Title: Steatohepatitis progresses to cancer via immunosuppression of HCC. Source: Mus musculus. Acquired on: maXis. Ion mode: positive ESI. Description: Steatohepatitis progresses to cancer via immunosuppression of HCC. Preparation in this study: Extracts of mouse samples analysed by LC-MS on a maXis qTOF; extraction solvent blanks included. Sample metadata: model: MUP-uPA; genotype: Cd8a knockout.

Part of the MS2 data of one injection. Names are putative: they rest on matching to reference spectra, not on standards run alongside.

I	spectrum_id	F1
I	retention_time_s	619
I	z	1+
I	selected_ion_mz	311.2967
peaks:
- 81.070 : 73 = C6H9+
- 83.085 : 188 = C6H11+
- 95.085 : 129 = C7H11+
- 97.063 : 95
- 97.102 : 203 = C7H13+
- 109.101 : 116 = C8H13+
- 111.118 : 79 = C8H15+
- 121.102 : 111 = C9H13+
- 123.117 : 92 = C9H15+
- 135.118 : 177 = C10H15+
- 137.132 : 66
- 149.133 : 101 = C11H17+
- 177.169 : 64
- 247.244 : 669 = C18H31+
- 248.251 : 141
- 265.254 : 604 = C18H33O+
- 266.259 : 171
- 311.297 : 1000 = C20H39O2+ (precursor)
END
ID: Ion C20H39O2+, likely [M+H]+ of C20H38O2; structure open. Class: Fatty Acyls.

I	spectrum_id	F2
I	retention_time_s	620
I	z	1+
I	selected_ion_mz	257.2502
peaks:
- 83.086 : 29 = C6H11+
- 85.102 : 33 = C6H13+
- 89.059 : 89
- 93.070 : 19 = C7H9+
- 95.085 : 29 = C7H11+
- 101.061 : 23 = C5H9O2+
- 103.076 : 65 = C5H11O2+
- 111.081 : 18 = C7H11O+
- 117.091 : 38 = C6H13O2+
- 129.093 : 27 = C7H13O2+
- 131.107 : 17 = C7H15O2+
- 149.137 : 31
- 153.128 : 18
- 163.153 : 20
- 164.154 : 18
- 177.168 : 21
- 215.205 : 18
- 257.250 : 1000 = C16H33O2+ (precursor)
END
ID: Composition C16H33O2+; not identified further. Class: Fatty Acyls.
Chance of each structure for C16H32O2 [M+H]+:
  Methyl pentadecanoate, CCCCCCCCCCCCCCC(=O)OC, p=25%
  other, p=75%

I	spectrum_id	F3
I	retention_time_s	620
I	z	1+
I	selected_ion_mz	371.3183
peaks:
- 83.085 : 135 = C6H11+
- 95.086 : 129 = C7H11+
- 97.102 : 123 = C7H13+
- 109.102 : 132 = C8H13+
- 121.102 : 222 = C9H13+
- 132.103 : 227
- 135.119 : 238 = C10H15+
- 149.134 : 139 = C11H17+
- 261.260 : 357 = C19H33+
- 265.256 : 260 = C18H33O+
- 279.271 : 1000 = C19H35O+
- 280.274 : 218
- 297.283 : 91 = C19H37O2+
- 339.292 : 157 = C21H39O3+
- 353.307 : 537 = C22H41O3+
- 354.313 : 130
- 357.301 : 267 = C21H41O4+
- 371.322 : 209 = C22H43O4+ (precursor)
END
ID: Composition C22H43O4+; not identified further. Class: Glycerolipids.

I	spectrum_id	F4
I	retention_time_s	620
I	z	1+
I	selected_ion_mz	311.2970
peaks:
- 81.070 : 50 = C6H9+
- 83.085 : 82 = C6H11+
- 95.086 : 63 = C7H11+
- 97.066 : 43 = C6H9O+
- 97.102 : 115 = C7H13+
- 109.102 : 63 = C8H13+
- 111.081 : 54 = C7H11O+
- 111.118 : 76 = C8H15+
- 121.102 : 123 = C9H13+
- 123.118 : 52 = C9H15+
- 135.119 : 129 = C10H15+
- 149.133 : 95 = C11H17+
- 163.150 : 68 = C12H19+
- 247.244 : 422 = C18H31+
- 248.248 : 112
- 265.255 : 649 = C18H33O+
- 266.258 : 138
- 311.297 : 1000 = C20H39O2+ (precursor)
END
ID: C20H38O2, seen as [M+H]+: FA 18:1 ethyl ester. Belongs to fatty acid ester.

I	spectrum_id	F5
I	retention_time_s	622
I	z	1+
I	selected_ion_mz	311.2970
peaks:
- 81.070 : 75 = C6H9+
- 83.085 : 98 = C6H11+
- 95.085 : 70 = C7H11+
- 97.102 : 97 = C7H13+
- 109.102 : 65 = C8H13+
- 111.117 : 85 = C8H15+
- 121.102 : 117 = C9H13+
- 123.117 : 52 = C9H15+
- 125.097 : 59 = C8H13O+
- 135.118 : 135 = C10H15+
- 139.114 : 49 = C9H15O+
- 149.134 : 90 = C11H17+
- 163.150 : 65 = C12H19+
- 247.245 : 448 = C18H31+
- 248.249 : 89
- 265.255 : 640 = C18H33O+
- 266.259 : 139
- 311.297 : 1000 = C20H39O2+ (precursor)
END
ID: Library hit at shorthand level: FA 18:1 ethyl ester | C20H38O2 | [M+H]+. Belongs to fatty acid ester.

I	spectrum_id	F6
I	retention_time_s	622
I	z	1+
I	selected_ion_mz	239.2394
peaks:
- 79.052 : 154
- 81.033 : 84
- 81.070 : 418 = C6H9+
- 83.086 : 89 = C6H11+
- 85.101 : 778 = C6H13+
- 86.103 : 141
- 95.053 : 97
- 95.086 : 1000 = C7H11+
- 97.103 : 238 = C7H13+
- 99.116 : 110 = C7H15+
- 109.101 : 475 = C8H13+
- 110.105 : 120
- 123.118 : 188 = C9H15+
- 137.131 : 130
- 143.085 : 73
- 195.180 : 107
- 205.125 : 86
- 239.242 : 290 = C16H31O+ (precursor)
END
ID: Composition C16H31O+; not identified further. Class: Fatty Acyls.

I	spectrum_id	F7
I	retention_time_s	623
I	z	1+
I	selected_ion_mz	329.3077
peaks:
- 81.070 : 36 = C6H9+
- 83.085 : 68 = C6H11+
- 95.086 : 45 = C7H11+
- 97.102 : 57 = C7H13+
- 111.081 : 28 = C7H11O+
- 111.117 : 32 = C8H15+
- 121.102 : 52 = C9H13+
- 135.118 : 103 = C10H15+
- 149.134 : 67 = C11H17+
- 151.150 : 27 = C11H19+
- 163.150 : 30 = C12H19+
- 177.166 : 26 = C13H21+
- 247.245 : 237 = C18H31+
- 248.248 : 37
- 265.255 : 387 = C18H33O+
- 266.259 : 62
- 311.297 : 1000 = C20H39O2+
- 312.301 : 251
END
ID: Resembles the [M+H]+ spectrum of Methyl 12-hydroxyoctadecanoate (CCCCCCC(O)CCCCCCCCCCC(=O)OC, m/z 315.2894); the precursor differs by +CH2. Ion C20H41O3+, neutral C20H40O3. Suggests one more CH2 (methylated form or homolog). The formula is firmer than the structure.

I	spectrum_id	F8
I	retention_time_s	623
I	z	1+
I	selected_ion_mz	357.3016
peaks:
- 81.069 : 124 = C6H9+
- 83.086 : 123 = C6H11+
- 95.085 : 98 = C7H11+
- 97.101 : 184 = C7H13+
- 109.101 : 135 = C8H13+
- 111.117 : 142 = C8H15+
- 121.101 : 162 = C9H13+
- 246.235 : 96
- 247.245 : 339 = C18H31+
- 248.246 : 88
- 263.242 : 139
- 265.255 : 1000 = C18H33O+
- 266.258 : 166
- 283.269 : 143
- 339.292 : 518 = C21H39O3+
- 340.298 : 147
- 343.327 : 126
- 355.272 : 116
END
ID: [M+H]+ of C21H40O4. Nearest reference: MG 18:1; the fit is partial. Compound class: monoacylglycerol. Possibly an in-source product of F3.

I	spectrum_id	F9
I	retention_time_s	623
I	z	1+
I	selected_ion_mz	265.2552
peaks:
- 79.054 : 26 = C6H7+
- 83.085 : 122 = C6H11+
- 95.086 : 53 = C7H11+
- 97.104 : 131
- 98.105 : 44
- 109.103 : 123 = C8H13+
- 113.097 : 45 = C7H13O+
- 121.103 : 126 = C9H13+
- 123.119 : 57 = C9H15+
- 131.006 : 41
- 135.119 : 53 = C10H15+
- 151.151 : 59
- 163.151 : 35
- 181.194 : 34
- 205.841 : 40
- 247.245 : 334 = C18H31+
- 263.239 : 41
- 265.256 : 1000 = C18H33O+ (precursor)
END
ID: Composition C18H33O+; not identified further. Possibly formed in the source. Possibly an in-source product of F3.

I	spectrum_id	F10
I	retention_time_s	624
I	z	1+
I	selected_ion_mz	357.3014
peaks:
- 81.070 : 94 = C6H9+
- 83.085 : 159 = C6H11+
- 95.086 : 134 = C7H11+
- 97.102 : 197 = C7H13+
- 109.102 : 183 = C8H13+
- 121.104 : 161
- 123.117 : 112 = C9H15+
- 135.120 : 133
- 149.133 : 104 = C11H17+
- 247.245 : 292 = C18H31+
- 263.241 : 166
- 265.256 : 1000 = C18H33O+
- 266.257 : 149
- 283.267 : 98 = C18H35O2+
- 339.292 : 534 = C21H39O3+
- 340.296 : 94
- 355.266 : 174
- 357.300 : 257 = C21H41O4+ (precursor)
END
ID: C21H40O4, [M+H]+: MG 18:1 or an isomer (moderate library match). Class: monoacylglycerol.

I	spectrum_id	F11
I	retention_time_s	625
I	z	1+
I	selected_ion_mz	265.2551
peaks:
- 81.069 : 43 = C6H9+
- 83.083 : 63
- 95.085 : 70 = C7H11+
- 97.100 : 89
- 109.102 : 72 = C8H13+
- 121.104 : 116
- 133.105 : 24
- 135.116 : 75
- 137.136 : 49
- 151.147 : 28
- 155.129 : 23
- 163.148 : 42
- 167.185 : 27
- 175.147 : 23
- 247.246 : 290 = C18H31+
- 248.212 : 24
- 248.250 : 36
- 265.255 : 1000 = C18H33O+ (precursor)
END
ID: Composition C18H33O+; not identified further. Possibly formed in the source.

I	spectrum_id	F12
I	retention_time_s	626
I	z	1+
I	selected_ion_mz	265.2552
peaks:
- 81.069 : 65 = C6H9+
- 84.096 : 37
- 85.101 : 37 = C6H13+
- 95.086 : 121 = C7H11+
- 97.102 : 72 = C7H13+
- 107.088 : 40 = C8H11+
- 109.102 : 55 = C8H13+
- 121.101 : 68 = C9H13+
- 123.117 : 69 = C9H15+
- 135.117 : 79 = C10H15+
- 151.149 : 57 = C11H19+
- 163.151 : 39
- 177.164 : 39 = C13H21+
- 191.177 : 44
- 205.195 : 41 = C15H25+
- 247.244 : 277 = C18H31+
- 248.244 : 91
- 265.256 : 1000 = C18H33O+ (precursor)
END
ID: Composition C18H33O+; not identified further. Class: Fatty Acyls. Possibly formed in the source.

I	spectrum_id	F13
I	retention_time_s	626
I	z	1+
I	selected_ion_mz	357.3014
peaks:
- 81.070 : 177 = C6H9+
- 85.101 : 228 = C6H13+
- 93.055 : 156 = C3H9O3+
- 95.085 : 347 = C7H11+
- 97.102 : 355 = C7H13+
- 109.101 : 219 = C8H13+
- 111.117 : 166 = C8H15+
- 135.119 : 279 = C10H15+
- 245.231 : 191 = C18H29+
- 247.244 : 284 = C18H31+
- 265.256 : 1000 = C18H33O+
- 266.257 : 166
- 267.271 : 872 = C18H35O+
- 339.289 : 530 = C21H39O3+
- 341.306 : 506
- 342.309 : 193
- 355.265 : 840
- 357.302 : 206 = C21H41O4+ (precursor)
END
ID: Composition C21H41O4+; not identified further.

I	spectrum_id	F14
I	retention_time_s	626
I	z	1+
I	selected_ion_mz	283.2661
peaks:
- 81.069 : 224 = C6H9+
- 83.087 : 298 = C6H11+
- 95.086 : 234 = C7H11+
- 99.117 : 183 = C7H15+
- 109.103 : 154 = C8H13+
- 125.099 : 220
- 129.094 : 173
- 135.118 : 398 = C10H15+
- 137.137 : 224
- 167.145 : 175 = C11H19O+
- 171.140 : 156 = C10H19O2+
- 181.159 : 211 = C12H21O+
- 195.178 : 172
- 209.192 : 224 = C14H25O+
- 247.241 : 589
- 248.249 : 170
- 265.254 : 1000 = C18H33O+
- 283.268 : 407 = C18H35O2+ (precursor)
END
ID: Composition C18H35O2+; not identified further.

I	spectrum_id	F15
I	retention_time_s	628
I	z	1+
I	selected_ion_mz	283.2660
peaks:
- 83.086 : 217 = C6H11+
- 85.101 : 334 = C6H13+
- 97.102 : 185 = C7H13+
- 123.118 : 180 = C9H15+
- 135.117 : 205 = C10H15+
- 139.112 : 269 = C9H15O+
- 149.135 : 166 = C11H17+
- 153.130 : 281 = C10H17O+
- 157.123 : 165 = C9H17O2+
- 171.141 : 236 = C10H19O2+
- 181.160 : 225 = C12H21O+
- 185.156 : 259 = C11H21O2+
- 199.173 : 239
- 247.244 : 894 = C18H31+
- 248.247 : 234
- 265.255 : 1000 = C18H33O+
- 266.257 : 318
- 283.266 : 729 = C18H35O2+ (precursor)
END
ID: Composition C18H35O2+; not identified further.

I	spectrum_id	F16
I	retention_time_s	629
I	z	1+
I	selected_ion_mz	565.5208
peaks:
- 83.086 : 54 = C6H11+
- 85.101 : 49 = C6H13+
- 97.102 : 72 = C7H13+
- 121.103 : 70 = C9H13+
- 123.120 : 56
- 135.118 : 98 = C10H15+
- 139.114 : 70 = C9H15O+
- 149.135 : 73 = C11H17+
- 153.128 : 62 = C10H17O+
- 157.122 : 56 = C9H17O2+
- 163.150 : 64 = C12H19+
- 247.244 : 196 = C18H31+
- 265.255 : 1000 = C18H33O+
- 266.258 : 186
- 283.266 : 797 = C18H35O2+
- 284.269 : 131
- 529.500 : 151 = C36H65O2+
- 547.510 : 131 = C36H67O3+
END
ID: Composition C36H69O4+; not identified further. Class: Fatty Acyls.

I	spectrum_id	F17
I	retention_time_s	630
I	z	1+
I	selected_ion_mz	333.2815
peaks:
- 81.070 : 41 = C6H9+
- 95.086 : 37 = C7H11+
- 107.084 : 50
- 119.086 : 46 = C9H11+
- 121.103 : 114 = C9H13+
- 131.087 : 39 = C10H11+
- 135.118 : 95 = C10H15+
- 149.133 : 66 = C11H17+
- 171.121 : 48
- 177.163 : 73
- 191.182 : 46 = C14H23+
- 205.195 : 61 = C15H25+
- 235.172 : 35 = C15H23O2+
- 239.239 : 54 = C16H31O+
- 251.202 : 43 = C16H27O2+
- 263.198 : 41
- 315.271 : 46 = C22H35O+
- 333.281 : 1000 = C22H37O2+ (precursor)
END
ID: Composition C22H37O2+; not identified further. Class: Fatty Acyls.

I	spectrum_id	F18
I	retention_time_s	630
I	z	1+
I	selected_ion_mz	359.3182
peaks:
- 81.069 : 85 = C6H9+
- 83.085 : 106 = C6H11+
- 85.101 : 170 = C6H13+
- 95.087 : 193 = C7H11+
- 97.102 : 130 = C7H13+
- 109.102 : 112 = C8H13+
- 111.117 : 96 = C8H15+
- 123.118 : 77 = C9H15+
- 247.245 : 96 = C18H31+
- 249.259 : 101 = C18H33+
- 265.253 : 203 = C18H33O+
- 267.271 : 1000 = C18H35O+
- 268.274 : 220
- 285.283 : 96 = C18H37O2+
- 339.292 : 201
- 341.307 : 988 = C21H41O3+
- 342.311 : 246
- 357.302 : 72
END
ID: Composition C21H43O4+; not identified further. Class: Glycerolipids.

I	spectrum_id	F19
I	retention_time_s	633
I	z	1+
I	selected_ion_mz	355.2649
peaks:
- 83.086 : 124 = C6H11+
- 95.088 : 176 = C7H11+
- 109.103 : 111 = C8H13+
- 121.104 : 223
- 161.135 : 101
- 245.226 : 171
- 247.241 : 138
- 263.237 : 284
- 264.244 : 169
- 265.256 : 743 = C18H33O+
- 267.271 : 108 = C18H35O+
- 283.260 : 158
- 337.277 : 171
- 339.292 : 449
- 340.302 : 151
- 341.309 : 99
- 353.269 : 126
- 355.262 : 1000 = C22H36NaO2+ (precursor)
END
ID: Composition C22H36NaO2+; not identified further. Another ion of the same compound would help confirm this.

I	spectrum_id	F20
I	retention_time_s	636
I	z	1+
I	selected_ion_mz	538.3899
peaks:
- 132.041 : 54
- 142.025 : 92
- 151.147 : 58
- 159.119 : 122 = C12H15+
- 161.141 : 61
- 175.149 : 54 = C13H19+
- 216.062 : 84
- 231.170 : 56
- 366.382 : 76
- 397.266 : 56
- 397.371 : 598 = C25H49O3+
- 398.380 : 351
- 477.334 : 92 = C25H50O6P+
- 519.406 : 68
- 520.370 : 211
- 535.400 : 61
- 536.349 : 63
- 538.389 : 1000 = C27H57NO7P+ (precursor)
END
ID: LPE 22:0, C27H56NO7P, [M+H]+; lysophosphatidylethanolamine by its class-specific fragments.

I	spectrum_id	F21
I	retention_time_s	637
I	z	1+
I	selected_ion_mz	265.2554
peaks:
- 81.069 : 141 = C6H9+
- 83.086 : 210 = C6H11+
- 95.087 : 187 = C7H11+
- 98.107 : 83
- 99.117 : 71 = C7H15+
- 107.090 : 73
- 109.106 : 93
- 121.103 : 91 = C9H13+
- 123.119 : 197 = C9H15+
- 124.122 : 66
- 125.099 : 68
- 125.132 : 73 = C9H17+
- 135.117 : 104 = C10H15+
- 136.123 : 86
- 153.133 : 96
- 247.246 : 194 = C18H31+
- 248.255 : 73
- 265.253 : 1000 = C18H33O+ (precursor)
END
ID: Composition C18H33O+; not identified further.

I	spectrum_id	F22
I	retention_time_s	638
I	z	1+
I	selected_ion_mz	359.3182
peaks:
- 81.070 : 44 = C6H9+
- 83.085 : 61 = C6H11+
- 85.101 : 85 = C6H13+
- 95.086 : 114 = C7H11+
- 97.102 : 79 = C7H13+
- 109.102 : 102 = C8H13+
- 111.117 : 51 = C8H15+
- 113.133 : 25
- 123.118 : 77 = C9H15+
- 137.133 : 39
- 249.260 : 75 = C18H33+
- 267.271 : 943 = C18H35O+
- 268.273 : 180
- 285.281 : 109 = C18H37O2+
- 341.308 : 1000 = C21H41O3+
- 342.311 : 223
- 343.313 : 33
- 359.318 : 65 = C21H43O4+ (precursor)
END
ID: Composition C21H43O4+; not identified further. Class: Glycerolipids.

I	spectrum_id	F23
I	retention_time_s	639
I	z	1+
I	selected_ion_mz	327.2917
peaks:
- 81.070 : 130 = C6H9+
- 83.084 : 136
- 85.102 : 109 = C6H13+
- 95.084 : 212
- 97.101 : 109 = C7H13+
- 111.117 : 106 = C8H15+
- 123.119 : 215 = C9H15+
- 155.145 : 117 = C10H19O+
- 253.256 : 147 = C17H33O+
- 263.239 : 228 = C18H31O+
- 279.232 : 132 = C18H31O2+
- 281.249 : 228 = C18H33O2+
- 282.247 : 143
- 284.267 : 142
- 284.293 : 132
- 299.261 : 1000 = C18H35O3+
- 300.261 : 335
- 327.292 : 272 = C20H39O3+ (precursor)
END
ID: Ion C20H39O3+, likely [M+H]+ of C20H38O3; structure open.
Chance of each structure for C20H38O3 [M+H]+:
  ethyl 10-oxooctadecanoate, CCCCCCCCC(=O)CCCCCCCCC(=O)OCC, p=24%
  other, p=76%

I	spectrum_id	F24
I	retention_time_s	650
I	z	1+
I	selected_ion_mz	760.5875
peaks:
- 125.001 : 51 = C2H6O4P+
- 184.076 : 1000
- 185.079 : 74
- 379.281 : 35
- 407.315 : 137 = C25H43O4+
- 758.544 : 21
- 760.586 : 327 = C42H83NO8P+ (precursor)
END
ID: PC 34:1, C42H82NO8P, [M+H]+; phosphatidylcholine by its class-specific fragments. Only the total of carbons and double bonds is known.

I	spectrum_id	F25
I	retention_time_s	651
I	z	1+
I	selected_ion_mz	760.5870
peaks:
- 125.001 : 39
- 184.076 : 1000
- 185.079 : 82
- 377.271 : 50 = C23H37O4+
- 377.308 : 21
- 379.286 : 51 = C23H39O4+
- 381.297 : 23
- 407.318 : 128 = C25H43O4+
- 408.319 : 23
- 757.512 : 22
- 758.565 : 21
- 760.585 : 323 = C42H83NO8P+ (precursor)
END
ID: phosphatidylcholine; PC 34:1; C42H82NO8P; [M+H]+. Sum composition; the individual chains are not resolved.

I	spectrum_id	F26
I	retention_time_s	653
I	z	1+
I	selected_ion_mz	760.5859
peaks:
- 184.075 : 1000
- 185.079 : 70
- 379.286 : 40 = C23H39O4+
- 407.317 : 79 = C25H43O4+
- 758.560 : 33
- 760.588 : 281 = C42H83NO8P+ (precursor)
END
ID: Level 3: PC 34:1 | C42H82NO8P | [M+H]+.

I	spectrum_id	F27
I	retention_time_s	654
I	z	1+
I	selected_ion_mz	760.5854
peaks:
- 125.002 : 41 = C2H6O4P+
- 184.076 : 1000
- 185.081 : 61
- 375.290 : 27
- 379.286 : 38
- 380.286 : 20
- 407.323 : 47
- 758.564 : 33
- 760.586 : 305 = C42H83NO8P+ (precursor)
END
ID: [M+H]+ of PC 34:1, C42H82NO8P (rule-based lipid annotation). Only the total of carbons and double bonds is known.

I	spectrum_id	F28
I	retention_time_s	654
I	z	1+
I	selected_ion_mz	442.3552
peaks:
- 89.060 : 85
- 121.101 : 54 = C9H13+
- 123.118 : 96 = C9H15+
- 145.087 : 800 = C7H13O3+
- 146.091 : 47
- 163.152 : 70
- 245.229 : 48
- 263.241 : 286 = C18H31O+
- 337.275 : 499 = C21H37O3+
- 338.276 : 130
- 407.319 : 1000 = C25H43O4+
- 408.317 : 253 = C24H42NO4+
- 409.334 : 79
- 427.352 : 81
- 440.329 : 70
- 440.359 : 70
- 440.422 : 57
- 442.351 : 77 = C25H48NO5+ (precursor)
END
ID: Composition C25H48NO5+; not identified further.

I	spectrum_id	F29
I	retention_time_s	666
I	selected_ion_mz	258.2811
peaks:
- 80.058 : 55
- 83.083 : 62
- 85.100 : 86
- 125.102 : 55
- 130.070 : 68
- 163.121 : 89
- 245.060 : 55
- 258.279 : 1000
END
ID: Unassigned.
